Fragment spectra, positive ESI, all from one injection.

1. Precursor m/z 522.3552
104.1063	16	C5H14NO+
124.9992	6	C2H6O4P+
184.0731	100
185.0761	8
258.1089	4
339.2872	6	C21H39O3+ (loss of C5H14NO4P)
504.3434	5	C26H51NO6P+ (loss of H2O)
522.3532	15	C26H53NO7P+ (precursor)
Annotation?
[M+H]+ of LPC 18:1, C26H52NO7P (rule-based lipid annotation). The chain is known only by its carbons and double bonds. Observed at 8.9 min.

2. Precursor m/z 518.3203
104.1063	20	C5H14NO+
124.9997	7
146.9834	3
184.0725	100
313.2701	3
339.2881	8	C21H39O3+ (loss of C3H11NNaO4P)
459.2448	17	C21H41NaO7P+ (loss of C3H9N)
460.2496	5
475.2112	5
504.3438	8
Annotation?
Ion formula C24H50NNaO7P+; adduct and structure open. Likely class: Glycerophospholipids. Confidence 1.00. Observed at 8.9 min.

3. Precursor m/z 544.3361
95.0791	4
104.1060	30	C5H14NO+
105.1097	6
122.1091	5
124.9977	13
146.9813	17	C2H5NaO4P+
149.1307	7	C11H17+
163.0162	4
184.0728	57
212.0541	4
258.1088	5
260.0027	4
265.2502	5
267.0197	4
281.9954	4
302.0854	4
333.1640	5
339.2905	20	C24H37N+•
340.2845	4
348.1262	4
358.2907	4
365.0942	4
404.0403	4
411.2046	4
413.2048	4	C19H35NaO6P+ (loss of C7H17NO)
424.9136	4
436.7195	6
441.2350	4
484.2545	4
485.2043	5
485.2627	100	C23H43NaO7P+ (loss of C3H9N)
486.2658	33
487.2617	5
528.3391	11
541.8275	4
544.3370	22	C26H52NNaO7P+ (precursor)
Which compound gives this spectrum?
Ion C26H52NNaO7P+, likely [M+Na]+ of C26H52NO7P; structure open. Likely class: Glycerophospholipids. Confidence 0.95. Observed at 8.9 min.

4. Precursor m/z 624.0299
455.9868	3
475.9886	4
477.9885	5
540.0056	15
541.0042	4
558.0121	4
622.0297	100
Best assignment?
Unassigned. Observed at 9.0 min.

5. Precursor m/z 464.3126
98.9837	4	H4O4P+
109.1008	4	C8H13+
155.0101	7	C3H8O5P+
292.2990	100	C20H38N+ (loss of C3H9O6P)
293.3011	19
294.3065	4
310.3098	29	C20H40NO+ (loss of C3H7O5P)
311.3116	8
390.2775	6
446.2991	7	C23H45NO5P+ (loss of H2O)
464.3134	11	C23H47NO6P+ (precursor)
What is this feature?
Ion C23H47NO6P+, likely [M+H]+ of C23H46NO6P; structure open. Likely class: Glycerophospholipids. Confidence 0.96. Observed at 9.1 min.
Candidates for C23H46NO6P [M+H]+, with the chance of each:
  14% CCCCCC=CCC=CCCCCCCCCNCCOP(=O)(O)OCC(O)CO (in silico)
  86% none of these

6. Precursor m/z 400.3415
85.0294	1
96.9572	1
102.0853	1
103.0387	2	C4H7O3+
109.1009	4	C8H13+
113.9585	1
115.9597	1
117.9562	1
123.1172	2	C9H15+
129.0778	3
144.1009	20	C7H14NO2+
151.1434	1
162.9451	1
204.9731	1
210.9571	1
216.9620	1
221.2218	1
232.9967	2
239.2370	10	C16H31O+ (loss of C7H15NO3)
240.2375	3
247.9344	2
250.9025	1
257.2465	3	C16H33O2+ (loss of C7H13NO2)
283.2599	2	C18H35O2+ (loss of C5H11NO2)
307.3635	1
309.1771	1
309.9615	1
323.4015	1
329.0883	1
337.2095	2
341.2687	23	C20H37O4+ (loss of C3H9N)
342.2678	9
343.2761	2
361.0177	2
379.8740	1
400.3401	100	C23H46NO4+ (precursor)
Annotation?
Tentative: CAR 16:0 (C23H46NO4, [M]+). The spectrum gives chain length, not branching or attachment site. Class: acylcarnitine. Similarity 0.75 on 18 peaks. Observed at 9.2 min.

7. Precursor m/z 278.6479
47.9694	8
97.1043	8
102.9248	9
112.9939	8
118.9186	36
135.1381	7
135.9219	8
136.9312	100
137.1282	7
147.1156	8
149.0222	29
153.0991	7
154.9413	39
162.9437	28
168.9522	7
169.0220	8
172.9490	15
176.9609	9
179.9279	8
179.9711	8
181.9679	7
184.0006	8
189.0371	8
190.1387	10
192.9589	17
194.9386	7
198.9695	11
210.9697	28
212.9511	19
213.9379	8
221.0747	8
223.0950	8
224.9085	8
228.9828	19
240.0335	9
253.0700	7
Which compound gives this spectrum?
Unassigned. Observed at 9.4 min.

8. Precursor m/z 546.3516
104.1066	25	C5H14NO+
146.9807	20	C2H5NaO4P+
184.0723	5
341.3029	21	C21H41O3+
342.3096	7
443.2521	4	C21H41NaO6P+ (loss of C5H13NO)
461.2583	6
477.2327	4
487.2794	100	C23H45NaO7P+ (loss of C3H9N)
488.2816	27
489.2841	8
546.3517	20	C26H54NNaO7P+ (precursor)
Best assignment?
Tentative: LPC 18:0 (C26H54NO7P, [M+Na]+). The spectrum gives chain length, not branching or attachment site. Belongs to lysophosphatidylcholine. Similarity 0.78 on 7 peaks. Observed at 9.4 min.

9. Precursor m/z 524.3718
104.1068	16	C5H14NO+
124.9992	6	C2H6O4P+
184.0736	100
185.0756	6
341.3041	6	C21H41O3+ (loss of C5H14NO4P)
506.3559	4
524.3698	15	C26H55NO7P+ (precursor)
What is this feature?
Lipid: LPC 18:0 (C26H54NO7P, [M+H]+). The spectrum gives chain length, not branching or attachment site. Observed at 9.4 min.

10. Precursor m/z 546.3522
104.1059	29	C5H14NO+
146.9815	20	C2H5NaO4P+
184.0741	5
341.3042	17	C21H41O3+
342.3049	6
443.2527	5	C21H41NaO6P+ (loss of C5H13NO)
487.2790	100	C23H45NaO7P+ (loss of C3H9N)
488.2823	30
489.2820	7
506.3570	3
546.3521	15
What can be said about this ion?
Level 3: C26H54NO7P | [M+Na]+ | LPC 18:0 or isomer. The spectrum gives chain length, not branching or attachment site. Compound class: lysophosphatidylcholine. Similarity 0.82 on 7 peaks. Observed at 9.4 min.

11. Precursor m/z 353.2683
91.0528	18	C7H7+
93.0694	31	C7H9+
95.0843	30	C7H11+
96.0898	13
107.0833	45
109.1009	47	C8H13+
117.0683	20	C9H9+
119.0835	32
121.1034	27
123.1167	19	C9H15+
131.0872	28
133.1000	15	C10H13+
135.1159	53	C10H15+
136.1195	14
145.0992	28
147.1139	30
149.1315	46	C11H17+
150.1298	14
159.1156	21	C12H15+ (loss of C9H22O4)
160.1197	14
161.1332	35
162.1376	12
163.1489	31
173.1311	39	C13H17+ (loss of C8H20O4)
175.1463	18	C13H19+ (loss of C8H18O4)
177.1620	14	C13H21+ (loss of C8H16O4)
187.1469	26	C14H19+ (loss of C7H18O4)
219.1758	12
243.2094	41	C18H27+ (loss of C3H10O4)
261.2207	100	C18H29O+ (loss of C3H8O3)
262.2252	18
269.1086	10
279.2352	23
318.1866	16
335.2632	13
349.1485	10
What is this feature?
Ion C21H37O4+, likely [M+H]+ of C21H36O4; structure open. Confidence 0.91. Observed at 9.6 min.

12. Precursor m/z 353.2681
93.0681	30
95.0859	51	C7H11+
105.0696	34	C8H9+
107.0855	49	C8H11+
109.1007	56	C8H13+
117.0669	21
119.0834	41
121.1005	97	C9H13+
123.1148	35
131.0033	22
131.0845	50	C10H11+
133.0997	44	C10H13+
134.9137	15
135.1173	48
145.1007	50	C11H13+
147.1142	32
149.1321	58	C11H17+
159.1174	23
161.1327	59	C12H17+ (loss of C9H20O4)
163.1167	19
163.1457	20
167.9731	16
173.1329	26
174.1367	15
175.1488	29
179.1431	21	C12H19O+ (loss of C9H18O3)
187.1458	32
188.1488	17
219.1711	17
243.2076	47
261.2209	100	C18H29O+ (loss of C3H8O3)
262.2238	37
279.2316	19	C18H31O2+ (loss of C3H6O2)
285.2401	16	C17H33O3+ (loss of C4H4O)
317.1779	15
335.2578	18	C21H35O3+ (loss of H2O)
Best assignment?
Ion C21H37O4+, likely [M+H]+ of C21H36O4; structure open. Confidence 0.90. Observed at 9.6 min.

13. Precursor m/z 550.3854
104.1063	17	C5H14NO+
105.0751	3
107.0841	3
121.0982	4
124.9990	6	C2H6O4P+
131.0007	21
134.9917	3
145.1020	4
149.0107	8
155.0111	3
166.0608	5	C5H13NO3P+
184.0730	100
185.0757	9
187.1055	4
196.1099	54
205.1161	6
242.1341	5
317.1799	40
318.1792	9	C15H29NO4P+
319.1837	3
335.1868	21
335.2550	4
337.1935	6
367.3222	5
368.3382	3
372.2404	44
372.7433	30
373.2456	8
373.7459	8
380.3135	4	C23H42NO3+ (loss of C5H15O4P)
452.1808	3
532.3713	10	C28H55NO6P+ (loss of H2O)
533.3843	5
550.3846	24	C28H57NO7P+ (precursor)
What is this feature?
[M+H]+ of LPC 20:1, C28H56NO7P (rule-based lipid annotation). Observed at 9.6 min.

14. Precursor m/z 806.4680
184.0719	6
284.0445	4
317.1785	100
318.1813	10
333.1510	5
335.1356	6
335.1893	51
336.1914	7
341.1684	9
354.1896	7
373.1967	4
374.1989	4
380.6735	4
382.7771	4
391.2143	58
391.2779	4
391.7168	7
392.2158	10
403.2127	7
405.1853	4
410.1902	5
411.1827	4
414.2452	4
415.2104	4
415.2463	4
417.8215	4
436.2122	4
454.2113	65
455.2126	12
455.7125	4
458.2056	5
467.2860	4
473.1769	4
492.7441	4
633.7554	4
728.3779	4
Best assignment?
Not annotated. Observed at 9.7 min.

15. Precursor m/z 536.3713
57.9390	6
104.1060	16	C5H14NO+
107.0846	7	C8H11+
126.0553	6	C6H8NO2+
131.0003	13
131.0860	6
145.0996	9	C11H13+
149.0097	9
149.1323	6	C11H17+
184.0727	100
185.0251	6
185.0729	15
196.1088	40	C7H19NO3P+
205.1152	10
230.1288	10
258.1116	11
261.2265	8
311.1869	13
312.1921	7	C13H31NO5P+
317.1780	22
318.1791	6
329.2027	9
335.1936	15
336.1928	7	C15H31NO5P+
360.2421	13
360.7411	17
361.2461	7	C19H38O4P+ (loss of C8H17NO3)
363.2107	6
367.2165	7
372.2368	21
372.7409	23
373.2453	14
391.2154	7
461.2997	7	C24H46O6P+ (loss of C3H9NO)
475.2416	6
520.3694	12
Identity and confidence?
Lipid: LPC 19:1 (C27H54NO7P, [M+H]+). Double-bond position and branching are not determined. Observed at 9.8 min.

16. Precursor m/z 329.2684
91.0551	9
93.0679	24
95.0846	30	C7H11+
97.1000	15	C7H13+
105.0693	6	C8H9+
107.0833	39
109.1005	24	C8H13+
110.9384	6
111.0767	9
111.1160	14	C8H15+
113.0922	8
119.0864	9
121.1001	83	C9H13+
122.1054	20
123.1171	24	C9H15+
125.0958	11	C8H13O+
133.0995	8	C10H13+ (loss of C9H24O4)
135.1164	100	C10H15+ (loss of C9H22O4)
136.1195	16
137.1303	17
139.1120	13	C9H15O+ (loss of C10H22O3)
141.1281	8
149.1323	70	C11H17+ (loss of C8H20O4)
151.1447	9
153.1266	9	C10H17O+ (loss of C9H20O3)
163.1469	26	C12H19+ (loss of C7H18O4)
164.1490	9
177.1635	9	C13H21+ (loss of C6H16O4)
194.9798	7
197.9759	6
219.2096	87	C16H27+ (loss of C3H10O4)
220.2146	9
237.2192	49	C16H29O+ (loss of C3H8O3)
238.2267	24
293.1792	12
311.2574	60	C19H35O3+ (loss of H2O)
Which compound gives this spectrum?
Ion C19H37O4+, likely [M+H]+ of C19H36O4; structure open. Likely class: Glycerolipids. Confidence 0.95. Observed at 9.9 min.

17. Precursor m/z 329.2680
65.0165	10
68.0752	9
91.0540	16	C7H7+
93.0691	30	C7H9+
95.0849	29	C7H11+
96.0852	11
97.0616	18
97.1005	14	C7H13+
107.0848	47	C8H11+
109.1013	30	C8H13+
110.1058	8
111.0795	20	C7H11O+
111.1136	10
121.1001	62	C9H13+
122.1024	8
123.1164	36	C9H15+
125.0961	14	C8H13O+
132.0876	8
133.1014	11	C10H13+ (loss of C9H24O4)
135.1162	96	C10H15+ (loss of C9H22O4)
136.1186	10
137.1314	46	C10H17+ (loss of C9H20O4)
138.1345	9
139.1118	15	C9H15O+ (loss of C10H22O3)
149.1318	36	C11H17+ (loss of C8H20O4)
153.1292	20
163.1462	25	C12H19+ (loss of C7H18O4)
177.1601	14
178.1649	14
193.1999	8
219.2079	69
220.2123	17
237.2209	100	C16H29O+ (loss of C3H8O3)
238.2227	12
311.2594	38
312.2565	8
Best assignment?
Ion C19H37O4+, likely [M+H]+ of C19H36O4; structure open. Likely class: Glycerolipids. Confidence 0.95. Observed at 9.9 min.

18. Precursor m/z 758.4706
96.9789	6
123.0281	6	C3H7O5+
184.0727	79
185.0809	8	C9H13O4+
243.1331	5	C9H24O5P+
273.1890	6
293.1786	51
294.1814	10
309.1565	6
311.1893	43
312.1901	19
313.1815	8
315.1679	9
317.1769	11	C22H23NO+•
329.1992	24
335.1855	9
341.1735	6	C21H25O4+
367.2130	42	C23H29NO3+•
368.2118	13
379.2057	6	C28H27O+
385.1812	7
385.2247	15
386.2432	6
388.3465	6
409.2505	6
427.1724	6
430.2093	100
430.3344	6
431.2130	26
432.2089	10
438.7146	6
456.6611	6
461.3001	6
519.8353	6
621.4506	7	C40H61O5+ (loss of C3H8NO3P)
758.4740	7	C43H69NO8P+ (precursor)
What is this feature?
Precursor ion composition C43H69NO8P+; no structure assigned. Observed at 9.9 min.

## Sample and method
Source: Mus musculus
Instrument: maXis
Preparation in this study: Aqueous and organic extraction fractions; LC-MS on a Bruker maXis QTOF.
Run details: extract: aqueous
Dataset: Mouse dataset
Repository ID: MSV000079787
